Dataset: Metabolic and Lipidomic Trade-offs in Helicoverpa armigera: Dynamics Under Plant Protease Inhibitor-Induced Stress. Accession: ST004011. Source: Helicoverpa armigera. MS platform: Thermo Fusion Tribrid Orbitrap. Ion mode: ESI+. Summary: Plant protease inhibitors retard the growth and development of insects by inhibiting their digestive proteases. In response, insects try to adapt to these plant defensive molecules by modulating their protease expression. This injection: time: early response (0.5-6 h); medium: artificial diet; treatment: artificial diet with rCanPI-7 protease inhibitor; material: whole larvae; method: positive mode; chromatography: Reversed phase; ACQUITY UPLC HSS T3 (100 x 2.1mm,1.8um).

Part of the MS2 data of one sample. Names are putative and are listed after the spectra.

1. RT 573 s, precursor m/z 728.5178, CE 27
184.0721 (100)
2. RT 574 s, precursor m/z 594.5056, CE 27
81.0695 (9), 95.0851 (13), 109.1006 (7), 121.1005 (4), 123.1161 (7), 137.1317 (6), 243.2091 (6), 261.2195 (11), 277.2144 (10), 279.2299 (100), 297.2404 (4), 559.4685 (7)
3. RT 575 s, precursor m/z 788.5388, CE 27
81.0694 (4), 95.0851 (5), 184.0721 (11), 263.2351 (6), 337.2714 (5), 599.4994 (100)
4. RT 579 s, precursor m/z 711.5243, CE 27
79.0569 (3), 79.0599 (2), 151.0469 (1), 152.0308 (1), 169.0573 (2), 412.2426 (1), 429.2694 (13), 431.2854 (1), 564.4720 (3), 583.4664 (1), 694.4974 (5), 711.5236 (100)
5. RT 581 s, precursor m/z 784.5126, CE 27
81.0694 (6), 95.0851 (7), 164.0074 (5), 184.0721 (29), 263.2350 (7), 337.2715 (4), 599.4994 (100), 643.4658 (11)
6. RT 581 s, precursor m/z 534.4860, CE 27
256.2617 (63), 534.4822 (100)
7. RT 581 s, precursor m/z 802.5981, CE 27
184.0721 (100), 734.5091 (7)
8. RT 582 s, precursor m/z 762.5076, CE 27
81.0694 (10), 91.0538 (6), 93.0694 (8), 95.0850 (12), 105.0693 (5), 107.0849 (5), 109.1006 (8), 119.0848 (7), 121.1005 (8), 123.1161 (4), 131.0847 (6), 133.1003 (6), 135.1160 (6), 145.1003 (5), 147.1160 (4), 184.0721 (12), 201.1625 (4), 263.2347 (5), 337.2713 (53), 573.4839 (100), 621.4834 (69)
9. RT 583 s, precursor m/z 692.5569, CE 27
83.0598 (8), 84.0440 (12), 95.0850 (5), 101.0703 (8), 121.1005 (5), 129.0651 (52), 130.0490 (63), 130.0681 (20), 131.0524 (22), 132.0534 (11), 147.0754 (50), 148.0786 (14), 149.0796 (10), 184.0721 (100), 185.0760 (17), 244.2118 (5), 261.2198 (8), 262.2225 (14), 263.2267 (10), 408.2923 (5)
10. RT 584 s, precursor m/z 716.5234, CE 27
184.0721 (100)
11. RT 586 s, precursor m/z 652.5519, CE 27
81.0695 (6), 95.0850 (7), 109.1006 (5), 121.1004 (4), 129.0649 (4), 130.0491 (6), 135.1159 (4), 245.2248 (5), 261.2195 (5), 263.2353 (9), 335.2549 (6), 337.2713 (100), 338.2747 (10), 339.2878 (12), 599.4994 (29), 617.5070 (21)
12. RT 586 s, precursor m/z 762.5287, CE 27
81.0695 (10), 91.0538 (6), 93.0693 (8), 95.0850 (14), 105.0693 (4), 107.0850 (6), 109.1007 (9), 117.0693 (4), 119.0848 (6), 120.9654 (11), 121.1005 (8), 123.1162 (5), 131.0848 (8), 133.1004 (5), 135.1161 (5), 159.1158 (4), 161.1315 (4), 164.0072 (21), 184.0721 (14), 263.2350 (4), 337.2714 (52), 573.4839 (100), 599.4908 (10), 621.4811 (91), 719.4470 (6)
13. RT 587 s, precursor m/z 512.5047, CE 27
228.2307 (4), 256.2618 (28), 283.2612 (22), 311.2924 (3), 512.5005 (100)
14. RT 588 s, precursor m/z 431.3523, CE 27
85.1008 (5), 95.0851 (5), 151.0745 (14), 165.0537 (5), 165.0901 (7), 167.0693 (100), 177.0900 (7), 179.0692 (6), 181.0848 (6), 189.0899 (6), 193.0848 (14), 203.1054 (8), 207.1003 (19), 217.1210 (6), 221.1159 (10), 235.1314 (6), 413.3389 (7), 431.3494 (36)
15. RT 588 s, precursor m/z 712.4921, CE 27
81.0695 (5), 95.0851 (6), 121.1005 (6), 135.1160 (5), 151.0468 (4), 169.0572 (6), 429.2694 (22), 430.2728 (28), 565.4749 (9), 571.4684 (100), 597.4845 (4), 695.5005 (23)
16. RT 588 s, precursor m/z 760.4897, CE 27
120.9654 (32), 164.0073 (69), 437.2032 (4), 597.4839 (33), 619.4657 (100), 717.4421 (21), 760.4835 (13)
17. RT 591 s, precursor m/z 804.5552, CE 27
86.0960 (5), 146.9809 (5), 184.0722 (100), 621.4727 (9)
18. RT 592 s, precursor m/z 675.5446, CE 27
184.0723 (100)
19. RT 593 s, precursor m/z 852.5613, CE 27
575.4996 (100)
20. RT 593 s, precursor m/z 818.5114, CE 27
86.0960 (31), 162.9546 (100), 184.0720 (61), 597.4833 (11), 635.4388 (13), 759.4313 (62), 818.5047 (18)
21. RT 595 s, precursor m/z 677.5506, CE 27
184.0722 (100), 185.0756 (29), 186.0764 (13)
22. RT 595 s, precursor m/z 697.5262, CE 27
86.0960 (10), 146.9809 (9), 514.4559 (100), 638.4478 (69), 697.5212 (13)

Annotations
1 (728.5178): [M+H]+ of PC 32:3, C40H74NO8P. Confidence 0.97.
Annotated peaks: m/z 184.0721 C5H15NO4P+
2 (594.5056): C36H68NO5+; most likely C36H64O5 as [M+NH4]+. No structure assigned. Likely class: Fatty Acyls.
Annotated peaks: m/z 81.0695 C6H9+; m/z 95.0851 C7H11+; m/z 109.1006 C8H13+; m/z 121.1005 C9H13+; m/z 123.1161 C9H15+; m/z 137.1317 C10H17+; m/z 243.2091 C18H27+; m/z 261.2195 C18H29O+; m/z 277.2144 C18H29O2+; m/z 279.2299 C18H31O2+; m/z 297.2404 C18H33O3+; m/z 559.4685 C36H63O4+ (loss of H2O + NH3)
3 (788.5388): C42H79NO10P+; most likely C42H75O10P as [M+NH4]+. No structure assigned. Likely class: Glycerophospholipids.
Annotated peaks: m/z 81.0694 C6H9+; m/z 95.0851 C7H11+; m/z 184.0721 C5H15NO4P+; m/z 263.2351 C18H31O+; m/z 337.2714 C21H37O3+; m/z 599.4994 C39H67O4+
4 (711.5243): C41H72N2NaO6+; most likely C41H72N2O6 as [M+Na]+. No structure assigned. Likely class: Carboxylic acids and derivatives. Confidence 0.90.
Candidates for C41H72N2O6 [M+Na]+, with the chance of each: CCCCCC=CCC=CC(CCCCCCC(=O)NC(CCC(N)=O)C(=O)O)OC(=O)CCCCCCCC=CCCCCCCCC (in silico) 0.18; CCCCCCCCC=CCCCCCCCC(=O)OC(C)CCCC=CCC=CCCCCCCCC(=O)NC(CCC(N)=O)C(=O)O (in silico) 0.04; other 0.78
Annotated peaks: m/z 151.0469 C5H8N2NaO2+; m/z 152.0308 C5H7NNaO3+; m/z 169.0573 C5H10N2NaO3+; m/z 412.2426 C23H35NNaO4+; m/z 694.4974 C41H69NNaO6+ (loss of NH3); m/z 711.5236 C41H72N2NaO6+ precursor
5 (784.5126): Fragments are those of a phosphatidylserine. Mass fits PS 36:4, C42H74NO10P, as [M+H]+.
Annotated peaks: m/z 81.0694 C6H9+; m/z 95.0851 C7H11+; m/z 263.2350 C18H31O+; m/z 337.2715 C21H37O3+; m/z 599.4994 C39H67O4+; m/z 643.4658 C36H68O7P+
6 (534.4860): Ion formula C32H65NNaO3+; adduct and structure open. Another ion of the same compound would help confirm this. Confidence 0.93.
Annotated peaks: m/z 256.2617 C16H34NO+; m/z 534.4822 C32H65NNaO3+ precursor
7 (802.5981): [M+H]+ of PC 36:2;O, C44H84NO9P.
Annotated peaks: m/z 184.0721 C5H15NO4P+
8 (762.5076): Ion formula C43H73NO8P+; adduct and structure open. Likely class: Glycerophospholipids.
Annotated peaks: m/z 81.0694 C6H9+; m/z 91.0538 C7H7+; m/z 93.0694 C7H9+; m/z 95.0850 C7H11+; m/z 105.0693 C8H9+; m/z 107.0849 C8H11+; m/z 109.1006 C8H13+; m/z 119.0848 C9H11+; m/z 121.1005 C9H13+; m/z 123.1161 C9H15+; m/z 131.0847 C10H11+; m/z 133.1003 C10H13+; m/z 135.1160 C10H15+; m/z 145.1003 C11H13+; m/z 147.1160 C11H15+; m/z 184.0721 C5H15NO4P+; m/z 201.1625 C15H21+; m/z 263.2347 C18H31O+; m/z 337.2713 C21H37O3+; m/z 573.4839 C37H65O4+; m/z 621.4834 C41H65O4+
9 (692.5569): Level 3: PC O-30:0 | C38H78NO7P | [M+H]+.
Annotated peaks: m/z 84.0440 C4H6NO+; m/z 95.0850 C7H11+; m/z 121.1005 C9H13+; m/z 130.0490 C5H8NO3+; m/z 184.0721 C5H15NO4P+; m/z 261.2198 C18H29O+
10 (716.5234): Ion formula C39H75NO8P+; adduct and structure open. Likely class: Glycerophospholipids. Confidence 0.97.
Annotated peaks: m/z 184.0721 C5H15NO4P+
11 (652.5519): C39H74NO6+; most likely C39H70O6 as [M+NH4]+. No structure assigned. Likely class: Glycerolipids.
Annotated peaks: m/z 81.0695 C6H9+; m/z 95.0850 C7H11+; m/z 109.1006 C8H13+; m/z 121.1004 C9H13+; m/z 135.1159 C10H15+; m/z 245.2248 C18H29+; m/z 261.2195 C18H29O+; m/z 263.2353 C18H31O+; m/z 335.2549 C21H35O3+; m/z 337.2713 C21H37O3+; m/z 339.2878 C21H39O3+; m/z 599.4994 C39H67O4+ (loss of 2 H2O + NH3); m/z 617.5070 C39H69O5+ (loss of H2O + NH3)
12 (762.5287): C40H77NO10P+; most likely C40H73O10P as [M+NH4]+. No structure assigned. Likely class: Glycerophospholipids.
Annotated peaks: m/z 81.0695 C6H9+; m/z 91.0538 C7H7+; m/z 93.0693 C7H9+; m/z 95.0850 C7H11+; m/z 105.0693 C8H9+; m/z 107.0850 C8H11+; m/z 109.1007 C8H13+; m/z 117.0693 C9H9+; m/z 119.0848 C9H11+; m/z 121.1005 C9H13+; m/z 123.1162 C9H15+; m/z 131.0848 C10H11+; m/z 133.1004 C10H13+; m/z 135.1161 C10H15+; m/z 159.1158 C12H15+; m/z 161.1315 C12H17+; m/z 184.0721 C5H15NO4P+; m/z 263.2350 C18H31O+; m/z 337.2714 C21H37O3+; m/z 573.4839 C37H65O4+; m/z 621.4811 C34H70O7P+
13 (512.5047): Ion formula C32H66NO3+; adduct and structure open.
Annotated peaks: m/z 228.2307 C14H30NO+; m/z 256.2618 C16H34NO+; m/z 283.2612 C18H35O2+; m/z 311.2924 C20H39O2+; m/z 512.5005 C32H66NO3+ precursor
14 (431.3523): C28H47O3+; most likely C28H46O3 as [M+H]+. No structure assigned. Likely class: Prenol lipids.
Candidates for C28H46O3 [M+H]+, with the chance of each: CC(=CCC1=C(O)C(C)=C(C)C(=O)C1=O)CCCC(C)CCCC(C)CCCC(C)C 0.25; CC1=C(C)C2=C(CCC(C)(CCCC(C)CCCC(C)CCCC(C)C)O2)C(=O)C1=O 0.19; 2-hexadecyl-2,7,8-trimethyl-3,4-dihydrochromene-5,6-dione, CCCCCCCCCCCCCCCCC1(C)CCC2=C(O1)C(C)=C(C)C(=O)C2=O 0.03; other 0.53
Annotated peaks: m/z 85.1008 C6H13+; m/z 95.0851 C7H11+; m/z 151.0745 C9H11O2+; m/z 165.0537 C9H9O3+; m/z 165.0901 C10H13O2+; m/z 167.0693 C9H11O3+; m/z 177.0900 C11H13O2+; m/z 179.0692 C10H11O3+; m/z 181.0848 C10H13O3+; m/z 189.0899 C12H13O2+; m/z 193.0848 C11H13O3+; m/z 203.1054 C13H15O2+; m/z 207.1003 C12H15O3+; m/z 217.1210 C14H17O2+; m/z 221.1159 C13H17O3+; m/z 235.1314 C14H19O3+; m/z 413.3389 C28H45O2+ (loss of H2O); m/z 431.3494 C28H47O3+ precursor
15 (712.4921): C39H71NO8P+; most likely C39H70NO8P as [M+H]+. No structure assigned. Likely class: Glycerophospholipids. Confidence 0.98.
Annotated peaks: m/z 81.0695 C6H9+; m/z 95.0851 C7H11+; m/z 121.1005 C9H13+; m/z 135.1160 C10H15+; m/z 430.2728 C22H41NO5P+; m/z 571.4684 C37H63O4+
16 (760.4897): C41H72NNaO8P+; most likely C41H72NO8P as [M+Na]+. No structure assigned. Likely class: Glycerophospholipids.
Annotated peaks: m/z 164.0073 C2H8NNaO4P+; m/z 619.4657 C39H64NaO4+; m/z 717.4421 C39H67NaO8P+ (loss of C2H5N); m/z 760.4835 C41H72NNaO8P+ precursor
17 (804.5552): [M+H]+ of PC 38:7, C46H78NO8P.
Annotated peaks: m/z 86.0960 C5H12N+; m/z 184.0722 C5H15NO4P+
18 (675.5446): C37H76N2O6P+; most likely C37H75N2O6P as [M+H]+. No structure assigned. Confidence 0.96.
Annotated peaks: m/z 184.0723 C5H15NO4P+
19 (852.5613): [M+NH4]+ of PI 34:2, C43H79O13P (rule-based lipid annotation).
Annotated peaks: m/z 575.4996 C37H67O4+
20 (818.5114): [M+K]+ of PC 36:5, C44H78NO8P. Another ion of the same compound would help confirm this. Confidence 0.93.
Annotated peaks: m/z 86.0960 C5H12N+; m/z 162.9546 C2H5KO4P+; m/z 759.4313 C41H69KO8P+ (loss of C3H9N); m/z 818.5047 C44H78KNO8P+ precursor
21 (677.5506): Unassigned.
22 (697.5262): [M+Na]+ of SM 32:1;O2, C37H75N2O6P.
Annotated peaks: m/z 86.0960 C5H12N+; m/z 146.9809 C2H5NaO4P+; m/z 638.4478 C34H66NNaO6P+ (loss of C3H9N); m/z 697.5212 C37H75N2NaO6P+ precursor
